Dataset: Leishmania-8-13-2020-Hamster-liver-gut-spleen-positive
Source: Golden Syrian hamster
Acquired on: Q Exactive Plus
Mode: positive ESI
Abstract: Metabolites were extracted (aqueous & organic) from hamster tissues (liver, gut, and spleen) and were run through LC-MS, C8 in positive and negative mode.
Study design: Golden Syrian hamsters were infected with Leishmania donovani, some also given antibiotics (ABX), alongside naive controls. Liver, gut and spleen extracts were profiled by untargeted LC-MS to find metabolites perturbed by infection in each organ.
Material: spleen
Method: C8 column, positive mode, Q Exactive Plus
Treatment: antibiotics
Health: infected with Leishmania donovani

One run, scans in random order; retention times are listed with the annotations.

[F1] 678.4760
57.0706,240[C4H9+] 71.0861,418[C5H11+] 85.1017,216[C6H13+] 86.0968,99 87.0445,190[C4H7O2+]
89.0602,999[C4H9O2+] 91.0547,94[C7H7+] 93.0703,49[C7H9+] 105.0702,37 107.0492,35
119.0857,45[C9H11+] 121.0650,190[C8H9O+] 125.0000,53 131.0704,90[C6H11O3+] 133.0860,657[C6H13O3+]
135.0805,62[C9H11O+] 147.0805,82[C10H11O+] 149.0962,47[C10H13O+] 163.1115,43[C11H15O+] 165.0909,88[C10H13O2+]
175.0964,71[C8H15O4+] 177.1123,256[C8H17O4+] 184.0734,302[C9H12O4+•] 191.1069,35 209.1181,35
211.1326,36 221.1383,71[C10H21O5+] 235.1323,41[C14H19O3+] 247.2055,195[C17H27O+] 273.2210,44[C19H29O+]
291.2314,300[C19H31O2+] 317.2472,35 335.2569,110 535.3101,46[C26H47O11+] 661.4514,132[C35H65O11+ (loss of NH3)]
678.4821,99[C35H68NO11+ precursor]
[F2] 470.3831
60.0815,105[C3H10N+] 69.0705,36 85.0289,999[C4H5O2+] 95.0859,33 144.1017,41[C7H14NO2+]
470.3837,691[C27H52NO5+ precursor]
[F3] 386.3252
55.0550,71[C4H7+] 56.0502,42[C3H6N+] 57.0342,38 57.0706,70[C4H9+] 60.0816,91[C3H10N+]
67.0549,173[C5H7+] 69.0705,88[C5H9+] 71.0861,35 79.0548,129[C6H7+] 80.0580,31
81.0704,147[C6H9+] 82.0657,157[C5H8N+] 83.0861,57[C6H11+] 85.0289,999[C4H5O2+] 91.0547,111[C7H7+]
92.0580,40 93.0704,101[C7H9+] 94.0656,56[C6H8N+] 95.0860,123[C7H11+] 102.0553,40[C4H8NO2+]
105.0702,46[C8H9+] 107.0858,40[C8H11+] 108.0812,110[C7H10N+] 109.1015,40 110.0968,35
119.0860,39 121.1014,38 142.0862,40 278.2833,134 290.2838,155[C20H36N+ (loss of C2H8O4)]
327.2525,37 338.3048,475[C21H40NO2+ (loss of CH4O2)] 350.3049,249[C22H40NO2+ (loss of 2 H2O)] 368.3156,565[C22H42NO3+ (loss of H2O)] 386.3257,612[C22H44NO4+ precursor]
[F4] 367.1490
70.0657,149 85.0289,113[C4H5O2+] 118.0656,101[C8H8N+] 129.0703,108[C10H9+] 130.0651,350[C9H8N+]
132.0807,158[C9H10N+] 137.0457,303 144.0808,807[C10H10N+] 146.0600,226[C9H8NO+] 154.0649,101
156.0809,902[C11H10N+] 158.0966,192[C11H12N+] 160.0757,362[C10H10NO+] 168.0808,311[C12H10N+] 170.0599,751[C11H8NO+]
180.0811,95[C13H10N+] 182.0601,489[C12H8NO+] 183.0920,96[C12H11N2+] 184.0754,731[C12H10NO+] 188.0706,410[C11H10NO2+]
202.0862,470[C12H12NO2+] 205.0979,148 212.0702,167 229.0969,589[C13H13N2O2+] 230.0811,997[C13H12NO3+]
247.1074,978 254.0803,175 258.1117,185[C12H18O6+•] 271.1082,114 276.1222,150
314.1025,126[C17H16NO5+ (loss of 2 H2O + NH3)] 331.1287,134 332.1124,272[C17H18NO6+ (loss of H2O + NH3)] 349.1397,219 350.1228,222
367.1499,999[C17H23N2O7+ precursor]
[F5] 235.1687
57.0706,305[C4H9+] 123.0442,22[C7H7O2+] 179.1066,218[C11H15O2+ (loss of C4H8)] 235.1690,999[C15H23O2+ precursor]
[F6] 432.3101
55.0549,52[C4H7+] 67.0548,99[C5H7+] 70.0656,43[C4H8N+] 76.0398,302[C2H6NO2+] 79.0548,55[C6H7+]
81.0705,187[C6H9+] 85.0653,52[C5H9O+] 86.0969,58[C5H12N+] 91.0547,64[C7H7+] 93.0702,104[C7H9+]
95.0859,167[C7H11+] 105.0702,116[C8H9+] 107.0857,158[C8H11+] 109.1015,73[C8H13+] 110.0715,44
119.0856,125[C9H11+] 121.1010,99[C9H13+] 131.0857,72[C10H11+] 133.1014,278[C10H13+] 135.1170,92[C10H15+]
145.1011,69[C11H13+] 147.1170,70[C11H15+] 149.1322,105[C11H17+] 158.0812,118[C7H12NO3+] 159.1170,89[C12H15+]
161.1319,105[C12H17+] 175.1481,96[C13H19+] 184.0736,62 189.1636,78[C14H21+] 201.1640,135[C15H21+]
211.1486,53[C16H19+] 215.1793,79[C16H23+] 239.1799,45[C18H23+] 321.2571,164[C24H33+] 339.2679,213[C24H35O+ (loss of C2H7NO3)]
414.2999,999[C26H40NO3+ (loss of H2O)]
[F7] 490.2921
57.0706,87[C4H9+] 60.0815,134[C3H10N+] 67.0548,38 69.8838,30 71.0735,76
71.0862,57[C5H11+] 81.0702,44[C6H9+] 85.1016,34 86.0969,625[C5H12N+] 95.0859,58[C7H11+]
104.1073,595[C5H14NO+] 124.9999,227[C2H6O4P+] 146.9817,196 184.0733,999[C5H15NO4P+] 195.0029,31
285.2422,94[C17H33O3+] 431.2161,215 472.2828,59[C24H43NO6P+ (loss of H2O)] 490.2906,436[C24H45NO7P+ precursor]
[F8] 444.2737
55.0185,43[C3H3O+] 55.0550,44[C4H7+] 67.0548,90[C5H7+] 79.0548,41[C6H7+] 81.0704,65[C6H9+]
84.0449,110[C4H6NO+] 86.0605,387[C4H8NO+] 91.0546,53[C7H7+] 93.0703,38[C7H9+] 95.0858,38[C7H11+]
105.0702,43[C8H9+] 109.1014,52[C8H13+] 110.0603,58[C6H8NO+] 117.0699,48[C9H9+] 121.0649,39[C8H9O+]
128.0707,547[C6H10NO2+] 129.0701,53[C10H9+] 131.0856,56[C10H11+] 133.0648,88[C9H9O+] 141.0699,33[C11H9+]
145.0646,54[C10H9O+] 145.1011,36[C11H13+] 147.0804,48[C10H11O+] 155.0857,43[C12H11+] 159.0805,44[C11H11O+]
169.1011,55[C13H13+] 173.0958,38[C12H13O+] 183.1166,37[C14H15+] 185.0958,38[C13H13O+] 189.1275,41[C13H17O+]
215.1427,49[C15H19O+] 281.1900,40[C20H25O+] 299.1998,208 317.2105,408[C20H29O3+] 426.2628,35
444.2739,999[C26H38NO5+ precursor]
[F9] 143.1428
51.9039,132 55.0550,978[C4H7+ (loss of C5H12O)] 57.0707,227[C4H9+ (loss of C5H10O)] 69.0341,315 69.0706,999[C5H9+ (loss of C4H10O)]
71.0498,176[C4H7O+ (loss of C5H12)] 72.0815,208 73.0290,540 79.0548,314 81.0705,243[C6H9+ (loss of C3H10O)]
83.0498,395 83.0862,543[C6H11+ (loss of C3H8O)] 85.9339,146 97.0294,396 97.0654,441
97.1016,269[C7H13+ (loss of C2H6O)] 125.0232,244
[F10] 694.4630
60.0815,68[C3H10N+] 71.0735,32 86.0969,309[C5H12N+] 125.0000,190[C2H6O4P+] 184.0733,999[C5H15NO4P+]
694.4654,56[C35H69NO10P+ precursor]
[F11] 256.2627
55.0550,101[C4H7+] 56.0502,30[C3H6N+] 57.0706,58[C4H9+] 60.0450,26[C2H6NO+] 60.0813,16
67.0548,133[C5H7+] 69.0705,129[C5H9+] 70.0656,17[C4H8N+] 71.0498,46[C4H7O+] 71.0862,26[C5H11+]
79.0547,16[C6H7+] 81.0704,156[C6H9+] 83.0860,101[C6H11+] 85.0651,7[C5H9O+] 85.1014,9[C6H13+]
88.0759,15 93.0702,16[C7H9+] 95.0859,190[C7H11+] 97.0652,8 97.1015,65[C7H13+]
107.0856,8 109.1014,77[C8H13+] 111.1170,23[C8H15+] 121.1012,18 123.1169,26[C9H15+]
125.0958,7 133.1013,9 137.1324,12[C10H17+] 166.0414,7 203.1796,27
221.1902,23 226.2519,7 238.0989,16 238.2529,30[C16H32N+ (loss of H2O)] 239.2009,10
256.2632,999[C16H34NO+ precursor]
[F12] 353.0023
65.0391,40 69.0341,81[C4H5O+] 83.0498,64[C5H7O+] 84.0451,34 84.0814,39
86.0969,42 93.0340,146[C6H5O+] 97.0288,377[C5H5O2+] 98.9845,251[H4O4P+] 111.0443,315[C6H7O2+]
120.0812,32 121.0286,64[C7H5O2+] 139.0389,999[C7H7O3+] 140.9949,81[C2H6O5P+] 157.0494,101[C7H9O4+]
166.0862,31 172.9514,39 219.0049,163 220.9982,41[C3H11O7P2+] 237.0157,97
255.0268,46[C7H12O8P+ (loss of H3PO4)] 334.9922,127[C7H13O11P2+ (loss of H2O)] 353.0038,73[C7H15O12P2+ precursor]
[F13] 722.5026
57.0706,222[C4H9+] 71.0861,401[C5H11+] 85.1016,217[C6H13+] 86.0969,70 87.0445,262[C4H7O2+]
89.0601,999[C4H9O2+] 91.0546,103[C7H7+] 93.0703,50[C7H9+] 105.0702,37 107.0494,32
119.0858,41[C9H11+] 121.0649,179[C8H9O+] 124.9999,49 130.0862,34 131.0703,115[C6H11O3+]
133.0859,689[C6H13O3+] 135.0806,58[C9H11O+] 147.0803,96[C10H11O+] 149.0959,50[C10H13O+] 163.1116,40
165.0910,63[C10H13O2+] 175.0965,89[C8H15O4+] 177.1121,283[C8H17O4+] 184.0733,222[C9H12O4+•] 191.1066,35
209.1172,33 211.1331,38 221.1379,72[C10H21O5+] 235.1325,38 247.2053,178[C17H27O+]
273.2210,46[C19H29O+] 291.2314,300[C19H31O2+] 317.2470,42[C21H33O2+] 335.2574,96[C21H35O3+] 705.4772,83[C37H69O12+ (loss of NH3)]
722.5034,89[C37H72NO12+ precursor]
[F14] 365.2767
55.0548,9[C4H7+] 57.0706,31[C4H9+] 58.0657,12[C3H8N+] 67.0547,8 71.0862,17[C5H11+]
81.0703,12[C6H9+] 83.0859,10[C6H11+] 85.1015,11[C6H13+] 95.0860,27[C7H11+] 109.1013,12[C8H13+]
120.0809,7 126.0526,217[C4H9NNaO2+] 183.1738,8 240.2318,178[C15H30NO+] 262.2137,145[C15H29NNaO+]
265.0803,7 307.2713,207[C17H36N2NaO+ (loss of C2H2O2)] 365.2765,999[C19H38N2NaO3+ precursor]
[F15] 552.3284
55.0550,36 57.0343,31 57.0706,141[C4H9+] 67.0549,70[C5H7+] 69.0705,64[C5H9+]
71.0497,348[C4H7O+] 71.0861,119[C5H11+] 81.0704,79[C6H9+] 83.0860,49[C6H11+] 85.1016,64[C6H13+]
86.0969,46[C5H12N+] 87.0445,80[C4H7O2+] 95.0859,86[C7H11+] 99.0445,151[C5H7O2+] 109.1013,34
115.0390,41[C5H7O3+] 120.9663,42 124.0757,37 164.0083,36 184.0734,82[C5H15NO4P+]
189.0758,70[C8H13O5+] 266.2841,39 313.2737,32 364.2610,123[C18H39NO4P+] 411.3097,999[C24H43O5+]
[F16] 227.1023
55.0550,56[C4H7+] 67.0548,86[C5H7+] 69.0705,103[C5H9+] 70.0658,263[C4H8N+] 72.9375,51
79.0548,47[C6H7+] 81.0704,92[C6H9+] 83.0610,68[C4H7N2+] 83.0864,71[C6H11+] 84.0450,210[C4H6NO+]
84.0813,73[C5H10N+] 85.0287,66[C4H5O2+] 86.0971,50[C5H12N+] 91.0548,45[C7H7+] 93.0705,77[C7H9+]
95.0499,44[C6H7O+] 95.0860,86[C7H11+] 97.0652,46[C6H9O+] 98.9844,45 107.0855,49[C8H11+]
113.9640,46 116.0708,256[C5H10NO2+] 121.0761,119[C7H9N2+] 121.1012,63[C9H13+] 123.0919,47[C7H11N2+]
135.1176,50 145.0496,52[C6H9O4+ (loss of C4H6N2)] 167.0815,999[C8H11N2O2+ (loss of C2H4O2)] 172.9520,77 181.0614,50[C8H9N2O3+ (loss of C2H6O)]
181.0975,113[C9H13N2O2+ (loss of CH2O2)] 191.1792,46 203.9382,52 209.0925,100[C10H13N2O3+ (loss of H2O)] 209.1540,69
227.1036,564[C10H15N2O4+ precursor]
[F17] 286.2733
57.0706,91[C4H9+] 58.0658,58[C3H8N+] 70.0657,36 71.0861,43[C5H11+] 86.0605,256[C4H8NO+]
100.0760,266[C5H10NO+] 268.2630,999[C17H34NO+ (loss of H2O)] 286.2735,545[C17H36NO2+ precursor]

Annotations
F1 (678.4760): Precursor ion composition C35H68NO11+; no structure assigned. It comes off at 3.0 min.
F2 (470.3831): acylcarnitine; CAR 20:1;O; C27H51NO5; [M+H]+. It comes off at 2.9 min.
F3 (386.3252): [M+H]+ of CAR 15:0, C22H43NO4 (rule-based lipid annotation). It comes off at 2.9 min.
F4 (367.1490): [M+H]+ of C17H22N2O7. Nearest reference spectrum 1-beta-D-Glucopyranosyl-L-tryptophan, NC(Cc1cn(C2OC(CO)C(O)C(O)C2O)c2ccccc12)C(=O)O; the fit is partial, so an isomer is as likely. (Nucleosides, nucleotides, and analogues > Nucleoside and nucleotide analogues). It comes off at 0.5 min.
F5 (235.1687): Ion formula C15H23O2+; adduct and structure open. Estimated probability 1.00. It comes off at 3.0 min.
F6 (432.3101): Ion formula C26H42NO4+; adduct and structure open. Class: Steroids and steroid derivatives. Estimated probability 1.00. It comes off at 2.7 min.
F7 (490.2921): C24H45NO7P+; most likely C24H44NO7P as [M+H]+. No structure assigned. Class: Glycerophospholipids. It comes off at 2.8 min.
F8 (444.2737): Ion formula C26H38NO5+; adduct and structure open. It comes off at 2.7 min.
F9 (143.1428): C9H19O+; most likely C9H18O as [M+H]+. No structure assigned. Estimated probability 0.94. It comes off at 0.1 min.
F10 (694.4630): Lipid PC 27:1;O2 (C35H69NO10P, [M]+); chains and positions are not fixed. Estimated probability 0.94. It comes off at 3.1 min.
F11 (256.2627): Level 3: related to the [M+H]+ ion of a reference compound, CCCCCCCCCCCCCC(=O)CN, with +CH2 (+14.0157 Da). (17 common, 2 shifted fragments) Likely C16H33NO, observed as [M+H]+. Probably one more CH2 (methylated form or homolog); the site is not known. It comes off at 2.8 min.
F12 (353.0023): Ion formula C7H15O12P2+; adduct and structure open. Class: Organooxygen compounds. It comes off at 0.6 min.
Candidates, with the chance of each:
  sedoheptulose 1,7-bisphosphate, O=C(COP(=O)(O)O)C(O)C(O)C(O)C(O)COP(=O)(O)O as [M+H-H2O]+, p=0.30
  O=C(COP(=O)(O)O)C(=O)CC(O)C(O)COP(=O)(O)O as [M+H]+ (in silico), p=0.03
  other, p=0.67
F13 (722.5026): Ion formula C37H72NO12+; adduct and structure open. Class: Phenol ethers. It comes off at 3.0 min.
F14 (365.2767): Lauramidopropyl betaine, CCCCCCCCCCCC(=O)NCCC[N+](C)(C)CC(=O)[O-] or a close isomer (C19H38N2O3, [M+Na]+). Class: Carboxylic acids and derivatives. Estimated probability 0.92. It comes off at 2.7 min.
Candidates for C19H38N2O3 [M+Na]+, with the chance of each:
  Lauramidopropyl betaine, CCCCCCCCCCCC(=O)NCCC[N+](C)(C)CC(=O)[O-], p=0.92
  other, p=0.08
F15 (552.3284): Ion formula C26H51NO9P+; adduct and structure open. Class: Glycerophospholipids. Estimated probability 0.97. It comes off at 3.0 min.
F16 (227.1023): C10H15N2O4+; most likely C10H14N2O4 as [M+H]+. No structure assigned. It comes off at 0.7 min.
Candidates, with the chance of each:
  Glu-Pro, NC(CCC(=O)O)C(=O)N1CCCC1C(=O)O as [M+H-H2O]+, p=0.17
  O=C(O)CCC(NCc1cc[nH]c1)C(=O)O as [M+H]+ (in silico), p=0.05
  other, p=0.78
F17 (286.2733): C17H36NO2+; most likely C17H35NO2 as [M+H]+. No structure assigned. Estimated probability 0.90. It comes off at 2.7 min.
